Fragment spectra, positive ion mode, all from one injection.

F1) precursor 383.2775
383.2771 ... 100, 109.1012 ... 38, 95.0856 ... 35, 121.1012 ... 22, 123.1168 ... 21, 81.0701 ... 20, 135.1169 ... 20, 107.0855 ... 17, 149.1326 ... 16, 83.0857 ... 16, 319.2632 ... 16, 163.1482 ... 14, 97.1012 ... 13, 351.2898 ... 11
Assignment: C22H39O5+; most likely C22H38O5 as [M+H]+. No structure assigned. RT 10.9 min.
Fragment ions: m/z 81.0701 C6H9+; m/z 83.0857 C6H11+; m/z 95.0856 C7H11+; m/z 97.1012 C7H13+; m/z 107.0855 C8H11+; m/z 109.1012 C8H13+; m/z 135.1169 C10H15+; m/z 149.1326 C11H17+; m/z 163.1482 C12H19+; m/z 319.2632 C21H35O2+; m/z 383.2771 C22H39O5+ precursor

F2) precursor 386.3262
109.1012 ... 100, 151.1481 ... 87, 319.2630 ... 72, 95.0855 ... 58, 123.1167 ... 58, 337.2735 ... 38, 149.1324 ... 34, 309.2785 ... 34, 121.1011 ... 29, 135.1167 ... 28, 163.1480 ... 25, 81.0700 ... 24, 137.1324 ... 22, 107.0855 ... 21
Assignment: The ion is C22H44NO4+. RT 10.7 min.
Fragment ions: m/z 81.0700 C6H9+; m/z 95.0855 C7H11+; m/z 107.0855 C8H11+; m/z 109.1012 C8H13+; m/z 135.1167 C10H15+; m/z 137.1324 C10H17+; m/z 149.1324 C11H17+; m/z 151.1481 C11H19+; m/z 163.1480 C12H19+; m/z 309.2785 C20H37O2+; m/z 319.2630 C21H35O2+; m/z 337.2735 C21H37O3+

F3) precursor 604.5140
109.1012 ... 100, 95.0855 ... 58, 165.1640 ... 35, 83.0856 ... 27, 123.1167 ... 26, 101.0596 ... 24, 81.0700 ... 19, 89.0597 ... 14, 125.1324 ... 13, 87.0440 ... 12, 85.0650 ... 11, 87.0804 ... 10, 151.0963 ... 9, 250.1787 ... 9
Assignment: Formula C34H66O7 ([M+NH4]+), rings plus double bonds: 2. No structure assigned. RT 12.4 min.
Fragment ions: m/z 81.0700 C6H9+; m/z 83.0856 C6H11+; m/z 85.0650 C5H9O+; m/z 87.0440 C4H7O2+; m/z 87.0804 C5H11O+; m/z 95.0855 C7H11+; m/z 101.0596 C5H9O2+; m/z 109.1012 C8H13+; m/z 125.1324 C9H17+; m/z 151.0963 C6H15O4+; m/z 165.1640 C12H21+

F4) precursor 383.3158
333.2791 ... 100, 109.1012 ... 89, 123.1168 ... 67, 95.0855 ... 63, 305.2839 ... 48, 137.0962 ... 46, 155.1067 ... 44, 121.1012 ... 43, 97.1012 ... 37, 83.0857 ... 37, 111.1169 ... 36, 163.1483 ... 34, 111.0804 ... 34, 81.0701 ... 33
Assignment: C23H43O4+; most likely C23H42O4 as [M+H]+. No structure assigned. RT 11.2 min.
Fragment ions: m/z 81.0701 C6H9+; m/z 83.0857 C6H11+; m/z 95.0855 C7H11+; m/z 97.1012 C7H13+; m/z 109.1012 C8H13+; m/z 111.0804 C7H11O+; m/z 111.1169 C8H15+; m/z 155.1067 C9H15O2+; m/z 163.1483 C12H19+; m/z 305.2839 C21H37O+; m/z 333.2791 C22H37O2+

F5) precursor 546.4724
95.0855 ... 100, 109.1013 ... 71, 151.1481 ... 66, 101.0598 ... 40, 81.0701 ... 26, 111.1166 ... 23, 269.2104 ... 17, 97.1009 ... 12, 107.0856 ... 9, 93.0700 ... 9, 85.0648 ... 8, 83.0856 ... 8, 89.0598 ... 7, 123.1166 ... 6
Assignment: Best formula C31H60O6 as [M+NH4]+; not identified further. RT 12.3 min.
Fragment ions: m/z 81.0701 C6H9+; m/z 83.0856 C6H11+; m/z 85.0648 C5H9O+; m/z 93.0700 C7H9+; m/z 95.0855 C7H11+; m/z 97.1009 C7H13+; m/z 101.0598 C5H9O2+; m/z 107.0856 C8H11+; m/z 109.1013 C8H13+; m/z 111.1166 C8H15+; m/z 151.1481 C11H19+; m/z 269.2104 C16H29O3+

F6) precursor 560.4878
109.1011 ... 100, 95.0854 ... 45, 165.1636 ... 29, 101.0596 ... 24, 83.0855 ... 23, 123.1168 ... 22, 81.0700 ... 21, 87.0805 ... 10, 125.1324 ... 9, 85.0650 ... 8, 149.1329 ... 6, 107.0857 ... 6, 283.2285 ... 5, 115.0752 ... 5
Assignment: Formula only (level 4): C32H62O6, [M+NH4]+. RT 12.5 min.
Fragment ions: m/z 81.0700 C6H9+; m/z 83.0855 C6H11+; m/z 85.0650 C5H9O+; m/z 87.0805 C5H11O+; m/z 95.0854 C7H11+; m/z 101.0596 C5H9O2+; m/z 107.0857 C8H11+; m/z 109.1011 C8H13+; m/z 115.0752 C6H11O2+; m/z 125.1324 C9H17+; m/z 149.1329 C11H17+; m/z 165.1636 C12H21+

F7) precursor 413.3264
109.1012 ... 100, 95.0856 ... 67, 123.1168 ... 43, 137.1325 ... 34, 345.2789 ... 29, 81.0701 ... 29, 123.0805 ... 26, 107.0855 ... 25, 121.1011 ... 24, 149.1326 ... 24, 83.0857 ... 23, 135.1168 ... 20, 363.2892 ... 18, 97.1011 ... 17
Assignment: C24H45O5+; most likely C24H44O5 as [M+H]+. No structure assigned. RT 11.0 min.
Fragment ions: m/z 81.0701 C6H9+; m/z 83.0857 C6H11+; m/z 95.0856 C7H11+; m/z 97.1011 C7H13+; m/z 107.0855 C8H11+; m/z 109.1012 C8H13+; m/z 135.1168 C10H15+; m/z 137.1325 C10H17+; m/z 149.1326 C11H17+; m/z 345.2789 C23H37O2+; m/z 363.2892 C23H39O3+

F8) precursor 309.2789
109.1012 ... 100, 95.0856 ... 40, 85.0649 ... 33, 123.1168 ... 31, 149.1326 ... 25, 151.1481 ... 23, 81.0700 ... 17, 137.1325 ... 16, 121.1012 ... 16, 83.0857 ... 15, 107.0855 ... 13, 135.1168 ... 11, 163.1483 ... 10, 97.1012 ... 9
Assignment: C20H37O2+; most likely C20H36O2 as [M+H]+. No structure assigned. RT 11.0 min.
Fragment ions: m/z 81.0700 C6H9+; m/z 83.0857 C6H11+; m/z 85.0649 C5H9O+; m/z 95.0856 C7H11+; m/z 97.1012 C7H13+; m/z 107.0855 C8H11+; m/z 109.1012 C8H13+; m/z 135.1168 C10H15+; m/z 137.1325 C10H17+; m/z 149.1326 C11H17+; m/z 151.1481 C11H19+; m/z 163.1483 C12H19+

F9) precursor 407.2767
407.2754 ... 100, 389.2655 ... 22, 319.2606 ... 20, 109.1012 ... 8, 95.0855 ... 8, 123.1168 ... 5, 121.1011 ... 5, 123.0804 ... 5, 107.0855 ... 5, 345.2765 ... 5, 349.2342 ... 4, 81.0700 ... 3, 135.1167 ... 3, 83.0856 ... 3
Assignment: C22H40NaO5+; most likely C22H40O5 as [M+Na]+. No structure assigned. Another ion of the same compound would help confirm this. RT 10.7 min.
Fragment ions: m/z 81.0700 C6H9+; m/z 83.0856 C6H11+; m/z 95.0855 C7H11+; m/z 107.0855 C8H11+; m/z 109.1012 C8H13+; m/z 135.1167 C10H15+; m/z 319.2606 C19H36NaO2+; m/z 345.2765 C21H38NaO2+; m/z 349.2342 C19H34NaO4+; m/z 389.2655 C22H38NaO4+; m/z 407.2754 C22H40NaO5+ precursor

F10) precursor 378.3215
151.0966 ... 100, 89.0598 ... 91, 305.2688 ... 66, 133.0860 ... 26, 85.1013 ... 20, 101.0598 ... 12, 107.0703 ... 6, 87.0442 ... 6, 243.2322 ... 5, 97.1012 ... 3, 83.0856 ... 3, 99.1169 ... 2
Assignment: C20H44NO5+; most likely C20H40O5 as [M+NH4]+. No structure assigned. RT 10.9 min.
Candidates for C20H40O5 [M+NH4]+, with the chance of each: CCCCCCCCCCCCCOCCOCCOCCOC=O (in silico) 18%; something else 82%
Fragment ions: m/z 85.1013 C6H13+; m/z 87.0442 C4H7O2+; m/z 101.0598 C5H9O2+; m/z 107.0703 C4H11O3+; m/z 151.0966 C6H15O4+; m/z 243.2322 C15H31O2+; m/z 305.2688 C17H37O4+

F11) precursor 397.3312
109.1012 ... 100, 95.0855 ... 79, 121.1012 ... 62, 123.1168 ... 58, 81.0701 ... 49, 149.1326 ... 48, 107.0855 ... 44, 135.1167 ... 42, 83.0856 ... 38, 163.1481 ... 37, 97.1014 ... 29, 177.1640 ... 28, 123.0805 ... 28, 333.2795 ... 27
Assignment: C24H45O4+; most likely C24H44O4 as [M+H]+. No structure assigned. Likely class: Fatty Acyls. RT 11.1 min.
Candidates for C24H44O4 [M+H]+, with the chance of each: dimethyl (E)-docos-11-enedioate, COC(=O)CCCCCCCCCC=CCCCCCCCCCC(=O)OC 44%; something else 56%
Fragment ions: m/z 81.0701 C6H9+; m/z 83.0856 C6H11+; m/z 95.0855 C7H11+; m/z 97.1014 C7H13+; m/z 107.0855 C8H11+; m/z 109.1012 C8H13+; m/z 135.1167 C10H15+; m/z 149.1326 C11H17+; m/z 163.1481 C12H19+; m/z 177.1640 C13H21+; m/z 333.2795 C22H37O2+

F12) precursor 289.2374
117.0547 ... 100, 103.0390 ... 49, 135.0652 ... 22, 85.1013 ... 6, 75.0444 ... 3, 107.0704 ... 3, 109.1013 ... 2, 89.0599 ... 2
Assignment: C16H33O4+; most likely C16H32O4 as [M+H]+. No structure assigned. RT 11.1 min.
Fragment ions: m/z 85.1013 C6H13+; m/z 103.0390 C4H7O3+; m/z 117.0547 C5H9O3+; m/z 135.0652 C5H11O4+

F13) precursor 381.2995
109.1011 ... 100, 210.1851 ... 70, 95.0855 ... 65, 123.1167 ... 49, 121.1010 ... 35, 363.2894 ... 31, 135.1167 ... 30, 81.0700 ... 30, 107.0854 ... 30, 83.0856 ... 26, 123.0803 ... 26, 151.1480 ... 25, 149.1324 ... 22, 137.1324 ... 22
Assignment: The ion is C23H41O4+. RT 10.6 min.
Fragment ions: m/z 81.0700 C6H9+; m/z 83.0856 C6H11+; m/z 95.0855 C7H11+; m/z 107.0854 C8H11+; m/z 109.1011 C8H13+; m/z 135.1167 C10H15+; m/z 137.1324 C10H17+; m/z 149.1324 C11H17+; m/z 151.1480 C11H19+; m/z 363.2894 C23H39O3+

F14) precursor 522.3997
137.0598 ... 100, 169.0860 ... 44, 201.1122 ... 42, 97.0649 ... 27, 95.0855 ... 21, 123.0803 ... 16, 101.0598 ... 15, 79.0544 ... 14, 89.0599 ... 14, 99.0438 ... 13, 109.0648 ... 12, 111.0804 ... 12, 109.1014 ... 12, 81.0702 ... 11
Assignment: C27H56NO8+; most likely C27H52O8 as [M+NH4]+. No structure assigned. RT 11.3 min.
Fragment ions: m/z 79.0544 C6H7+; m/z 81.0702 C6H9+; m/z 95.0855 C7H11+; m/z 97.0649 C6H9O+; m/z 99.0438 C5H7O2+; m/z 101.0598 C5H9O2+; m/z 109.0648 C7H9O+; m/z 109.1014 C8H13+; m/z 111.0804 C7H11O+; m/z 137.0598 C8H9O2+; m/z 169.0860 C9H13O3+; m/z 201.1122 C10H17O4+

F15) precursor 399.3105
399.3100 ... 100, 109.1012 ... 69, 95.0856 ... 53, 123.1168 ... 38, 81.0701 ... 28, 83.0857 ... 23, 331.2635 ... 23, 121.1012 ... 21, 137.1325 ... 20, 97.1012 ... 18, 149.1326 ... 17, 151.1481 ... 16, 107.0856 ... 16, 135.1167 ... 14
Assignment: C23H43O5+; most likely C23H42O5 as [M+H]+. No structure assigned. RT 10.9 min.
Fragment ions: m/z 81.0701 C6H9+; m/z 83.0857 C6H11+; m/z 95.0856 C7H11+; m/z 97.1012 C7H13+; m/z 107.0856 C8H11+; m/z 109.1012 C8H13+; m/z 135.1167 C10H15+; m/z 137.1325 C10H17+; m/z 149.1326 C11H17+; m/z 151.1481 C11H19+; m/z 331.2635 C22H35O2+; m/z 399.3100 C23H43O5+ precursor

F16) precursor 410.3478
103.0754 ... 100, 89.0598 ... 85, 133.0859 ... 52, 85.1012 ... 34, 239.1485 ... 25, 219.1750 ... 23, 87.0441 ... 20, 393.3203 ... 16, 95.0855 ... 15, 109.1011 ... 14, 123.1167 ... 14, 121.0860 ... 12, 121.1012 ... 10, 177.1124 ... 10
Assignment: C21H48NO6+; most likely C21H44O6 as [M+NH4]+. No structure assigned. Likely class: Organooxygen compounds. RT 11.1 min.
Candidates for C21H44O6 [M+NH4]+, with the chance of each: 2-[2-[2-[2-(2-undecoxyethoxy)ethoxy]ethoxy]ethoxy]ethanol, CCCCCCCCCCCOCCOCCOCCOCCOCCO 45%; CCCCCCCCCCOCCOCCOCCOCCOCCOC 7%; something else 48%
Fragment ions: m/z 85.1012 C6H13+; m/z 87.0441 C4H7O2+; m/z 95.0855 C7H11+; m/z 103.0754 C5H11O2+; m/z 109.1011 C8H13+; m/z 219.1750 C15H23O+; m/z 239.1485 C10H23O6+; m/z 393.3203 C21H45O6+

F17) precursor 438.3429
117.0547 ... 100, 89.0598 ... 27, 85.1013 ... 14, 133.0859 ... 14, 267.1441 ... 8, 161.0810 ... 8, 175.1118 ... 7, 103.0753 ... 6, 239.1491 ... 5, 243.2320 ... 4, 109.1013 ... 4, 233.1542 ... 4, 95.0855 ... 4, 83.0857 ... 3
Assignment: C22H48NO7+; most likely C22H44O7 as [M+NH4]+. No structure assigned. RT 11.0 min.
Candidates for C22H44O7 [M+NH4]+, with the chance of each: CCCCCCCCCCCOCCOCCOCCOCCOCC(=O)OC (in silico) 17%; something else 83%
Fragment ions: m/z 85.1013 C6H13+; m/z 89.0598 C4H9O2+; m/z 103.0753 C5H11O2+; m/z 117.0547 C5H9O3+; m/z 161.0810 C7H13O4+; m/z 175.1118 C12H15O+; m/z 239.1491 C10H23O6+; m/z 267.1441 C11H23O7+

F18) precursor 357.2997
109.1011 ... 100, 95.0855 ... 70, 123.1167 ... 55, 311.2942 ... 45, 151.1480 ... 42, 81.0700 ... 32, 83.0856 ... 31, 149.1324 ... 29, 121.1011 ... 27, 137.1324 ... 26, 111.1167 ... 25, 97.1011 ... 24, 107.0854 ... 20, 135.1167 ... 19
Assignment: C21H41O4+; most likely C21H40O4 as [M+H]+. No structure assigned. RT 10.5 min.
Fragment ions: m/z 81.0700 C6H9+; m/z 83.0856 C6H11+; m/z 95.0855 C7H11+; m/z 97.1011 C7H13+; m/z 107.0854 C8H11+; m/z 109.1011 C8H13+; m/z 111.1167 C8H15+; m/z 135.1167 C10H15+; m/z 137.1324 C10H17+; m/z 149.1324 C11H17+; m/z 151.1480 C11H19+; m/z 311.2942 C20H39O2+

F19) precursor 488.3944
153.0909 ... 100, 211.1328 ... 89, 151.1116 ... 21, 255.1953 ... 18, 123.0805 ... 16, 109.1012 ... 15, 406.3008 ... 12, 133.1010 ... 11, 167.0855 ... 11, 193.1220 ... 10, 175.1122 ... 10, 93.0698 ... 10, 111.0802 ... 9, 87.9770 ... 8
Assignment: C27H54NO6+; most likely C27H50O6 as [M+NH4]+. No structure assigned. RT 11.9 min.
Fragment ions: m/z 93.0698 C7H9+; m/z 109.1012 C8H13+; m/z 111.0802 C7H11O+; m/z 151.1116 C10H15O+; m/z 153.0909 C9H13O2+; m/z 167.0855 C13H11+; m/z 175.1122 C12H15O+; m/z 193.1220 C12H17O2+; m/z 211.1328 C12H19O3+; m/z 255.1953 C15H27O3+

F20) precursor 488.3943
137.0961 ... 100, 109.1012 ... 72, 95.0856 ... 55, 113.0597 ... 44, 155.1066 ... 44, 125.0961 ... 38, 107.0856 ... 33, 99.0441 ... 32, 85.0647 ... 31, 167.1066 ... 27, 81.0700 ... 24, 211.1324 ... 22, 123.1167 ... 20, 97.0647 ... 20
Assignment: Tentative composition C27H54NO6+. RT 11.5 min.
Fragment ions: m/z 81.0700 C6H9+; m/z 85.0647 C5H9O+; m/z 95.0856 C7H11+; m/z 97.0647 C6H9O+; m/z 99.0441 C5H7O2+; m/z 107.0856 C8H11+; m/z 109.1012 C8H13+; m/z 113.0597 C6H9O2+; m/z 125.0961 C8H13O+; m/z 155.1066 C9H15O2+; m/z 167.1066 C10H15O2+; m/z 211.1324 C12H19O3+

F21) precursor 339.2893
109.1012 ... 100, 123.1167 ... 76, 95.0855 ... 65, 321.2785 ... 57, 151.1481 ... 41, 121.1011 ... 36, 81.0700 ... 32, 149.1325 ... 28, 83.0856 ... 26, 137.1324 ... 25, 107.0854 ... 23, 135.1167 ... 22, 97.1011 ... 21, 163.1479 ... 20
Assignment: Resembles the [M+H]+ spectrum of FA 18:2 (m/z 281.2475); the precursor differs by +C3H6O. (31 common, 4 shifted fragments) So [M+H]+ of C21H38O3. The link is tentative. RT 10.8 min.
Fragment ions: m/z 81.0700 C6H9+; m/z 83.0856 C6H11+; m/z 95.0855 C7H11+; m/z 97.1011 C7H13+; m/z 107.0854 C8H11+; m/z 109.1012 C8H13+; m/z 135.1167 C10H15+; m/z 137.1324 C10H17+; m/z 149.1325 C11H17+; m/z 151.1481 C11H19+; m/z 163.1479 C12H19+; m/z 321.2785 C21H37O2+

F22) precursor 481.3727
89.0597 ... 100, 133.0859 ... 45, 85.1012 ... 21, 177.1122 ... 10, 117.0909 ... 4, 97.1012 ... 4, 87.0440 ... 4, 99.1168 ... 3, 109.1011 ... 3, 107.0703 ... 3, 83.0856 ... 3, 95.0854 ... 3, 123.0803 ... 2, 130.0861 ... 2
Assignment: The ion is C25H53O8+. Likely class: Organooxygen compounds. RT 10.6 min.
Fragment ions: m/z 85.1012 C6H13+; m/z 89.0597 C4H9O2+; m/z 117.0909 C6H13O2+; m/z 177.1122 C8H17O4+

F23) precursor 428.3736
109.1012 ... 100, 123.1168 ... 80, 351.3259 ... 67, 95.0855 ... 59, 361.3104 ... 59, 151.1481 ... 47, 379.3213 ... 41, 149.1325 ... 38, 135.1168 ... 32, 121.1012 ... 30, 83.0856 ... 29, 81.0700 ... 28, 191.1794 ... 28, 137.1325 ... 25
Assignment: The ion is C25H50NO4+. RT 11.1 min.
Fragment ions: m/z 81.0700 C6H9+; m/z 83.0856 C6H11+; m/z 95.0855 C7H11+; m/z 109.1012 C8H13+; m/z 135.1168 C10H15+; m/z 137.1325 C10H17+; m/z 149.1325 C11H17+; m/z 151.1481 C11H19+; m/z 191.1794 C14H23+; m/z 351.3259 C23H43O2+; m/z 361.3104 C24H41O2+; m/z 379.3213 C24H43O3+

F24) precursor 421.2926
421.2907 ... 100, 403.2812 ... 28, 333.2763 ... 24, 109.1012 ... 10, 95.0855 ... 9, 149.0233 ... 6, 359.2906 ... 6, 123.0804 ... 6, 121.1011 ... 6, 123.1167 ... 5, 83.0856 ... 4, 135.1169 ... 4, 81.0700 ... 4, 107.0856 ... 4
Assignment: C23H42NaO5+; most likely C23H42O5 as [M+Na]+. No structure assigned. Another ion of the same compound would help confirm this. RT 10.9 min.
Fragment ions: m/z 81.0700 C6H9+; m/z 83.0856 C6H11+; m/z 95.0855 C7H11+; m/z 107.0856 C8H11+; m/z 109.1012 C8H13+; m/z 135.1169 C10H15+; m/z 333.2763 C20H38NaO2+; m/z 403.2812 C23H40NaO4+; m/z 421.2907 C23H42NaO5+ precursor

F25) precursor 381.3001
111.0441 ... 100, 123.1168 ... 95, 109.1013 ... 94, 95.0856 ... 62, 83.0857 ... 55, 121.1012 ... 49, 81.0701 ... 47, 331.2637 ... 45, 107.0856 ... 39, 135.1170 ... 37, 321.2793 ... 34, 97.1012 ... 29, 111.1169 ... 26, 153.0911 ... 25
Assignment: The ion is C23H41O4+. RT 11.1 min.
Fragment ions: m/z 81.0701 C6H9+; m/z 83.0857 C6H11+; m/z 95.0856 C7H11+; m/z 97.1012 C7H13+; m/z 107.0856 C8H11+; m/z 109.1013 C8H13+; m/z 111.0441 C6H7O2+; m/z 111.1169 C8H15+; m/z 135.1170 C10H15+; m/z 153.0911 C9H13O2+; m/z 321.2793 C21H37O2+; m/z 331.2637 C22H35O2+

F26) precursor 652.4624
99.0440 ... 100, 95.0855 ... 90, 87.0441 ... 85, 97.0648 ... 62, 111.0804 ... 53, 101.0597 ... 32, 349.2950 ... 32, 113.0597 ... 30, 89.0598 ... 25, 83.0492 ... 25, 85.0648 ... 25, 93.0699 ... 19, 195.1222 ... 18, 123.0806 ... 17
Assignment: The ion is C33H66NO11+. Another ion of the same compound would help confirm this. RT 11.4 min.
Fragment ions: m/z 83.0492 C5H7O+; m/z 85.0648 C5H9O+; m/z 87.0441 C4H7O2+; m/z 89.0598 C4H9O2+; m/z 93.0699 C7H9+; m/z 95.0855 C7H11+; m/z 97.0648 C6H9O+; m/z 99.0440 C5H7O2+; m/z 101.0597 C5H9O2+; m/z 111.0804 C7H11O+; m/z 113.0597 C6H9O2+; m/z 195.1222 C8H19O5+; m/z 349.2950 C19H41O5+

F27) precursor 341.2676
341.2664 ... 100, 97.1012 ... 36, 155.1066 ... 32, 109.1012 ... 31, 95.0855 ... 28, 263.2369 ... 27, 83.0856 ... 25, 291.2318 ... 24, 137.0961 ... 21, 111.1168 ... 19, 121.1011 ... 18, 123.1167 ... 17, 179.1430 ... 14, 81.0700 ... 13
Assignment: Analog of FA 18:2 ethyl ester; mass difference +31.9898, +O2. (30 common, 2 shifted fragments) So [M+H]+ of C20H36O4. The scaffold is a hypothesis. RT 10.8 min.
Fragment ions: m/z 81.0700 C6H9+; m/z 83.0856 C6H11+; m/z 95.0855 C7H11+; m/z 97.1012 C7H13+; m/z 109.1012 C8H13+; m/z 111.1168 C8H15+; m/z 155.1066 C9H15O2+; m/z 263.2369 C18H31O+; m/z 341.2664 C20H37O4+ precursor

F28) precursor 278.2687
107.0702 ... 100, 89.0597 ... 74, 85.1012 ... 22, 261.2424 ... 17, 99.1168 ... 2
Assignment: C15H36NO3+; most likely C15H32O3 as [M+NH4]+. No structure assigned. Likely class: Organooxygen compounds. RT 10.7 min.
Candidates for C15H32O3 [M+NH4]+, with the chance of each: 2-(2-undecoxyethoxy)ethanol, CCCCCCCCCCCOCCOCCO 40%; 2-[2-(9-methyldecoxy)ethoxy]ethanol, CC(C)CCCCCCCCOCCOCCO 5%; something else 55%
Fragment ions: m/z 85.1012 C6H13+; m/z 107.0702 C4H11O3+; m/z 261.2424 C15H33O3+

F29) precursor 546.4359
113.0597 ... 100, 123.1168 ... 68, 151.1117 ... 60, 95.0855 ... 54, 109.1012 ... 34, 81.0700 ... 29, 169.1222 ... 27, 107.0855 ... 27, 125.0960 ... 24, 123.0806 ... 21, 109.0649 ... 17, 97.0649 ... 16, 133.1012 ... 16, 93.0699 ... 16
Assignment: Tentative composition C30H60NO7+. Another ion of the same compound would help confirm this. RT 11.6 min.
Fragment ions: m/z 81.0700 C6H9+; m/z 93.0699 C7H9+; m/z 95.0855 C7H11+; m/z 97.0649 C6H9O+; m/z 107.0855 C8H11+; m/z 109.0649 C7H9O+; m/z 109.1012 C8H13+; m/z 113.0597 C6H9O2+; m/z 125.0960 C8H13O+; m/z 151.1117 C10H15O+; m/z 169.1222 C10H17O2+

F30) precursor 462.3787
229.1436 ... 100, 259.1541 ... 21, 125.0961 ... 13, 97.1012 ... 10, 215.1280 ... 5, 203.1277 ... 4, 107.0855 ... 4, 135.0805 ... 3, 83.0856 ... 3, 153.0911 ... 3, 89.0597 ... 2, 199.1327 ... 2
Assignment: C25H52NO6+; most likely C25H48O6 as [M+NH4]+. No structure assigned. Likely class: Fatty Acyls. RT 11.6 min.
Fragment ions: m/z 97.1012 C7H13+; m/z 125.0961 C8H13O+; m/z 203.1277 C10H19O4+; m/z 215.1280 C11H19O4+; m/z 229.1436 C12H21O4+

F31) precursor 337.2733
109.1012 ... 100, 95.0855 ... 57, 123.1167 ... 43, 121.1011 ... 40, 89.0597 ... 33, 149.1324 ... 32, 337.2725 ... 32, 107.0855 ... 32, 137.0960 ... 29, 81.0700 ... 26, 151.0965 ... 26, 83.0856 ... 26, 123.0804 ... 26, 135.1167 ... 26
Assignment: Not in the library, but it fragments like FA 20:2 offset by +27.9949 = +CO. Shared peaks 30, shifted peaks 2. That gives C21H36O3 ([M+H]+). Treat the relationship as a lead only. RT 10.7 min.
Fragment ions: m/z 81.0700 C6H9+; m/z 83.0856 C6H11+; m/z 95.0855 C7H11+; m/z 107.0855 C8H11+; m/z 109.1012 C8H13+; m/z 135.1167 C10H15+; m/z 149.1324 C11H17+; m/z 337.2725 C21H37O3+ precursor

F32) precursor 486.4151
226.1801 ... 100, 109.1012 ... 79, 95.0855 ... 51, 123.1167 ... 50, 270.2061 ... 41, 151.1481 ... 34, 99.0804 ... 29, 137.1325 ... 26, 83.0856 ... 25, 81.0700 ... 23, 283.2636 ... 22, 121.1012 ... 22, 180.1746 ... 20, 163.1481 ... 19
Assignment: The ion is C28H56NO5+. RT 11.6 min.
Fragment ions: m/z 81.0700 C6H9+; m/z 83.0856 C6H11+; m/z 95.0855 C7H11+; m/z 99.0804 C6H11O+; m/z 109.1012 C8H13+; m/z 137.1325 C10H17+; m/z 151.1481 C11H19+; m/z 163.1481 C12H19+; m/z 180.1746 C12H22N+; m/z 226.1801 C13H24NO2+; m/z 270.2061 C15H28NO3+; m/z 283.2636 C18H35O2+

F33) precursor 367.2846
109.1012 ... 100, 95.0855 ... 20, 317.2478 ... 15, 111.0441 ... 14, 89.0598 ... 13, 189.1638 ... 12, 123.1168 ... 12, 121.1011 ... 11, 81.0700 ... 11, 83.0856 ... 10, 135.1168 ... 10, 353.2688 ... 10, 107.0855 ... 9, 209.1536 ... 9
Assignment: The ion is C22H39O4+. RT 10.9 min.
Fragment ions: m/z 81.0700 C6H9+; m/z 83.0856 C6H11+; m/z 95.0855 C7H11+; m/z 107.0855 C8H11+; m/z 109.1012 C8H13+; m/z 111.0441 C6H7O2+; m/z 135.1168 C10H15+; m/z 189.1638 C14H21+; m/z 209.1536 C13H21O2+; m/z 317.2478 C21H33O2+; m/z 353.2688 C21H37O4+

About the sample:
Source given for the study: environmental samples
MS platform: Q Exactive
Study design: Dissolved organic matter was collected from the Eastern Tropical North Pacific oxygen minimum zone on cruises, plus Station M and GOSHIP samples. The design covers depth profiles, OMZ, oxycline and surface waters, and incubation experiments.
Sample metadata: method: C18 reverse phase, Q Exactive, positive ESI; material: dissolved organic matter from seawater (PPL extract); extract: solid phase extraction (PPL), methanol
Study: Lab ETNP 2017 and 2018
Tags: DOM, marine metabolomes
MassIVE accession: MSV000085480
